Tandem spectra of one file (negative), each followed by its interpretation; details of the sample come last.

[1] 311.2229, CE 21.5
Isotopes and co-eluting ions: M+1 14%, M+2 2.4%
70.9055 / 1; 139.1115 / 4; 155.1066 / 1; 163.8388 / 1; 171.1017 / 19 C9H15O3-; 185.1172 / 1 C10H17O3-; 201.1124 / 5 C10H17O4-; 211.1330 / 1; 275.2017 / 2 C18H27O2-; 293.2122 / 9 C18H29O3-; 311.2227 / 100 C18H31O4- precursor.
ID: The ion is C18H31O4-. Estimated probability 1.00. Elutes at 1.2 min.

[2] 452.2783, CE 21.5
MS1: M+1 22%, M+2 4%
68.9696 / 5; 68.9738 / 2; 196.0373 / 9 C5H11NO5P-; 214.0480 / 2; 255.2327 / 100 C16H31O2-; 452.2782 / 98 C21H43NO7P- precursor.
ID: LPE 16:0, C21H44NO7P, [M-H]-; lysophosphatidylethanolamine by its class-specific fragments. The spectrum gives chain length, not branching or attachment site. Elutes at 2.7 min.

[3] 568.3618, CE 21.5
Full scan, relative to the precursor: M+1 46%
91.0404 / 4 C3H7O3-; 228.8598 / 5; 283.2629 / 22; 508.3405 / 100 C25H51NO7P-.
ID: The ion is C27H55NO9P-. Estimated probability 1.00. Elutes at 4.3 min.

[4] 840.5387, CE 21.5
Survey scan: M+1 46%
152.0479 / 5 C4H11NO3P-; 279.2330 / 100 C18H31O2-; 293.2137 / 30 C21H27N-•; 304.9925 / 7; 307.2278 / 27 C19H31O3-; 307.2606 / 6; 466.3682 / 6 C31H48NO2-; 504.3112 / 10; 526.6816 / 6; 665.9335 / 7; 780.5176 / 75 C43H75NO9P-; 794.5380 / 42.
ID: The ion is C45H79NO11P-. Class: Glycerophospholipids. Estimated probability 0.99. Elutes at 7.9 min.

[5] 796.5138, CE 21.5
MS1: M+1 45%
59.9496 / 7; 122.0536 / 6; 197.2178 / 6; 249.1863 / 10 C16H25O2-; 251.2014 / 42 C16H27O2-; 277.2169 / 53 C18H29O2-; 279.2328 / 27 C18H31O2-; 288.1344 / 5; 328.1307 / 6 C15H23NO5P-; 681.3560 / 6; 688.3909 / 5; 705.8962 / 6; 736.4919 / 100 C41H71NO8P-.
ID: [M+HCOO]- of PC 16:2_18:3, C42H74NO8P (rule-based lipid annotation). Chain lengths come from the fragments; sn-positions and double-bond positions are open. Elutes at 9.0 min.

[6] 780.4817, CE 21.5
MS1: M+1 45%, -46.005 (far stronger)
78.9571 / 7; 113.9765 / 7; 152.9948 / 16 C3H6O5P-; 166.7971 / 7; 185.2292 / 8; 277.2165 / 26 C18H29O2-; 279.2338 / 13; 413.2088 / 46 C21H34O6P-; 415.2250 / 29 C21H36O6P-; 422.1559 / 8; 431.2197 / 9 C21H36O7P-; 433.2354 / 10 C21H38O7P-; 669.0533 / 7; 693.4501 / 100 C39H66O8P-; 713.2493 / 7; 780.4783 / 22 C42H71NO10P- precursor.
ID: Level 3: PS 18:2_18:3 | C42H72NO10P | [M-H]-. Elutes at 9.7 min.

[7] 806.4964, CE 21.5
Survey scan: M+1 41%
71.1019 / 23; 202.8642 / 5; 277.2170 / 100 C18H29O2-; 279.2320 / 5 C18H31O2-; 297.7080 / 5; 505.7327 / 5; 537.9096 / 5; 546.2809 / 7 C24H46NNaO9P-; 618.4927 / 6; 806.4941 / 80 C42H74NNaO10P- precursor.
ID: The ion is C42H74NNaO10P-. This ion alone may not settle the call. Estimated probability 0.93. Elutes at 9.8 min.

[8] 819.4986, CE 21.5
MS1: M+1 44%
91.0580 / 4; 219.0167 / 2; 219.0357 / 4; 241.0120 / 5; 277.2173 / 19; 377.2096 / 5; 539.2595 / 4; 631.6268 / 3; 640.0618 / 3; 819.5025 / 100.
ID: Not annotated. Elutes at 10.8 min.

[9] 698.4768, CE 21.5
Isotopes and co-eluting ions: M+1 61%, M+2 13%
56.0356 / 2; 62.8855 / 2; 77.9215 / 2; 83.9685 / 2; 158.9740 / 4; 196.0376 / 3; 239.2012 / 17 C15H27O2-; 241.2168 / 30 C15H29O2-; 249.1875 / 2; 258.2076 / 2; 263.2009 / 4; 272.0359 / 2; 277.1859 / 4; 277.2170 / 100 C18H29O2-; 277.2482 / 2; 279.2328 / 55 C18H31O2-; 428.0859 / 2; 436.2468 / 5 C20H39NO7P-; 438.2645 / 10; 698.4760 / 58 C38H69NO8P- precursor.
ID: PE 33:3, C38H70NO8P, [M-H]-; phosphatidylethanolamine by its class-specific fragments. Sum composition; the individual chains are not resolved. Elutes at 11.2 min.

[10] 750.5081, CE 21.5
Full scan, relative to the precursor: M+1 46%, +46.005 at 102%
75.9403 / 2; 140.0103 / 3; 204.9488 / 2; 277.2171 / 60 C18H29O2-; 293.2156 / 5; 293.2487 / 100 C19H33O2-; 320.3002 / 3; 338.3954 / 2; 474.2614 / 6 C23H41NO7P-; 490.2964 / 4; 750.5085 / 54 C42H73NO8P- precursor.
ID: Head-group and chain ions give phosphatidylethanolamine: PE 18:3_19:2, C42H74NO8P, [M-H]-. Double-bond positions are not determined. Elutes at 11.4 min.

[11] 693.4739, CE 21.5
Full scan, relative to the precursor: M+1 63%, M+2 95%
78.9575 / 5; 114.1377 / 5; 152.9947 / 17; 166.1771 / 3; 202.1902 / 4; 218.9165 / 9; 224.8884 / 5; 227.2013 / 37 C14H27O2-; 255.2336 / 20 C16H31O2-; 277.2174 / 12 C18H29O2-; 279.2334 / 14 C18H31O2-; 413.2099 / 11; 415.2254 / 15; 427.2775 / 5; 433.2311 / 5; 501.1349 / 4; 693.4691 / 100 C36H70O10P- precursor.
ID: [M-H]- of PG 14:0_16:0, C36H71O10P (rule-based lipid annotation). Branching and the place of the chain on the backbone are not determined. Elutes at 11.5 min.

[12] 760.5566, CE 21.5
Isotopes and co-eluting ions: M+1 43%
59.0122 / 6; 71.0125 / 6; 89.0228 / 19; 101.0229 / 5; 113.0229 / 6; 119.0338 / 11; 141.8147 / 4; 179.0547 / 8; 534.4872 / 21 C34H64NO3-; 552.5017 / 5; 714.5536 / 100 C40H76NO9-.
ID: The ion is C41H78NO11-. Class: Sphingolipids. Estimated probability 1.00. Elutes at 12.2 min.

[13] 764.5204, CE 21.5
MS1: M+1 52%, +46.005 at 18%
209.9392 / 4; 241.2171 / 42 C15H29O2-; 255.2323 / 14 C16H31O2-; 269.2992 / 4; 277.2171 / 100 C18H29O2-; 279.2321 / 24 C18H31O2-; 305.2479 / 15 C20H33O2-; 307.2642 / 31 C20H35O2-; 399.3689 / 4; 504.3120 / 6; 701.9080 / 4; 704.5252 / 49; 764.5222 / 57 C43H75NO8P- precursor.
ID: Ion C43H75NO8P-, likely [M-H]- of C43H76NO8P; structure open. Class: Glycerophospholipids. Estimated probability 0.92. Elutes at 12.7 min.

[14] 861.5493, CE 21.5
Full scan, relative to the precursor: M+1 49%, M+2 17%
112.1349 / 1; 219.1491 / 1; 223.0017 / 1 C6H8O7P-; 241.0108 / 4 C6H10O8P-; 279.2349 / 2; 283.2646 / 3 C18H35O2-; 419.2577 / 4 C28H35O3-; 581.3064 / 3; 666.6170 / 1; 861.5492 / 100 C45H82O13P- precursor.
ID: The ion is C45H82O13P-. Class: Glycerophospholipids. Estimated probability 1.00. Elutes at 13.8 min.

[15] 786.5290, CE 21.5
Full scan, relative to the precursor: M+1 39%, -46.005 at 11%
78.9575 / 7; 152.9949 / 9 C3H6O5P-; 198.0966 / 1; 247.8071 / 1; 279.2323 / 11 C18H31O2-; 283.2644 / 18 C18H35O2-; 415.2253 / 15 C21H36O6P-; 419.1987 / 2; 419.2564 / 58 C21H40O6P-; 437.2671 / 16 C21H42O7P-; 699.4969 / 100 C39H72O8P-; 730.7450 / 1; 786.5286 / 29 C42H77NO10P- precursor.
ID: The ion is C42H77NO10P-. Class: Glycerophospholipids. Estimated probability 1.00. Elutes at 14.1 min.

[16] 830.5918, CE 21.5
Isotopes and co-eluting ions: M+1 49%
279.2328 / 77 C18H31O2-; 283.2641 / 24 C18H35O2-; 508.3408 / 6 C25H51NO7P-; 770.5701 / 100 C43H81NO8P-.
ID: Ion C45H85NO10P-, likely [M+HCOO]- of C44H84NO8P; structure open. Class: Glycerophospholipids. Estimated probability 0.99. Elutes at 15.2 min.

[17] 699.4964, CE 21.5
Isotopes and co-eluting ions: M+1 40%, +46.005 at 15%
73.0220 / 10; 78.9575 / 23; 152.9950 / 36 C3H6O5P-; 242.8904 / 12; 279.2331 / 26 C18H31O2-; 283.2644 / 61 C18H35O2-; 350.8151 / 11; 415.2239 / 15 C21H36O6P-; 419.2569 / 98 C21H40O6P-; 437.2672 / 30 C21H42O7P-; 666.2295 / 12; 699.4952 / 100 C39H72O8P- precursor.
ID: Fragments are those of a phosphatidic acid. Mass fits PA 18:0_18:2, C39H73O8P, as [M-H]-. Chain lengths come from the fragments; sn-positions and double-bond positions are open. Elutes at 15.6 min.

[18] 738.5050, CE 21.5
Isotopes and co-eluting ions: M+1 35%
82.0586 / 1; 83.0163 / 1; 109.0360 / 1; 112.9835 / 1; 216.9774 / 1; 279.2328 / 100 C18H31O2-; 279.2646 / 2; 458.2691 / 1; 476.2769 / 6 C23H43NO7P-; 738.5078 / 26 C41H73NO8P- precursor.
ID: [M-H]- of PE 36:4, C41H74NO8P. Estimated probability 0.96. Elutes at 15.7 min.

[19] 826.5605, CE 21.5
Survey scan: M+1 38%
78.9577 / 10; 80.8746 / 5; 125.0229 / 6; 152.9951 / 8 C3H6O5P-; 171.9815 / 5; 277.2167 / 9 C18H29O2-; 325.3116 / 21 C21H41O2-; 337.9603 / 5; 413.2112 / 17 C28H29O3-; 461.3033 / 53 C24H46O6P-; 479.3148 / 16 C24H48O7P-; 739.5289 / 100 C42H76O8P-; 789.5477 / 6; 826.5557 / 37 C45H81NO10P- precursor.
ID: [M-H]- of PS 18:3_21:0, C45H82NO10P (rule-based lipid annotation). Elutes at 16.1 min.

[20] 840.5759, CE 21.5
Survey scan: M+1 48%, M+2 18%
78.9576 / 7; 152.9947 / 8; 277.2166 / 9 C18H29O2-; 339.3266 / 22 C22H43O2-; 413.2099 / 13 C21H34O6P-; 431.2200 / 2; 475.3192 / 52 C25H48O6P-; 475.3883 / 2; 493.3300 / 15 C25H50O7P-; 753.5437 / 100 C43H78O8P-; 840.5754 / 34 C46H83NO10P- precursor.
ID: Lipid: PS 18:3_22:0 (C46H84NO10P, [M-H]-). Chain lengths come from the fragments; sn-positions and double-bond positions are open. Elutes at 17.1 min.

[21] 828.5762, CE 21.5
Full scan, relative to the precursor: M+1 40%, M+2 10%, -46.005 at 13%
78.9575 / 8; 92.0662 / 2; 120.1332 / 2; 152.9946 / 8; 279.2331 / 10 C18H31O2-; 321.9003 / 1; 325.3112 / 17 C21H41O2-; 374.9155 / 1; 415.2256 / 12 C21H36O6P-; 433.2409 / 2; 461.3039 / 48 C24H46O6P-; 479.3141 / 16 C24H48O7P-; 549.3910 / 1; 741.5444 / 100 C42H78O8P-; 828.5763 / 35 C45H83NO10P- precursor.
ID: The ion is C45H83NO10P-. Class: Glycerophospholipids. Estimated probability 0.99. Elutes at 17.4 min.

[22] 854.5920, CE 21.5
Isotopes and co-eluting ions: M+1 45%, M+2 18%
69.0353 / 1; 69.0397 / 1; 78.9574 / 8; 152.9945 / 6; 270.7400 / 1; 277.2167 / 7 C18H29O2-; 353.3424 / 20 C23H45O2-; 413.2083 / 13 C21H34O6P-; 474.1166 / 2; 489.3352 / 51 C26H50O6P-; 507.3443 / 14 C26H52O7P-; 606.7895 / 1; 767.5592 / 100 C44H80O8P-; 798.5380 / 2; 854.5920 / 28 C47H85NO10P- precursor.
ID: PS 18:3_23:0, C47H86NO10P, [M-H]-; phosphatidylserine by its class-specific fragments. Chain lengths come from the fragments; sn-positions and double-bond positions are open. Elutes at 18.3 min.

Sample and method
Organism or sample type: Solanum lycopersicum
Mass spectrometer: Thermo Q Exactive Plus Orbitrap
Preparation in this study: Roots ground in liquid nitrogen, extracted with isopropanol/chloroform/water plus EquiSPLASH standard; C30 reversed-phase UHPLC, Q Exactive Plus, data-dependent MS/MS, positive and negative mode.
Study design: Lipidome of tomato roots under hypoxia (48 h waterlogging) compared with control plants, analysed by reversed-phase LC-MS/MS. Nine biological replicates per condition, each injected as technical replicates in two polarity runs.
Treatment: control (no waterlogging)
Material: roots
Extract: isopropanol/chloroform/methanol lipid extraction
Method: C30 reversed phase, negative mode
Strain: Moneymaker
Title: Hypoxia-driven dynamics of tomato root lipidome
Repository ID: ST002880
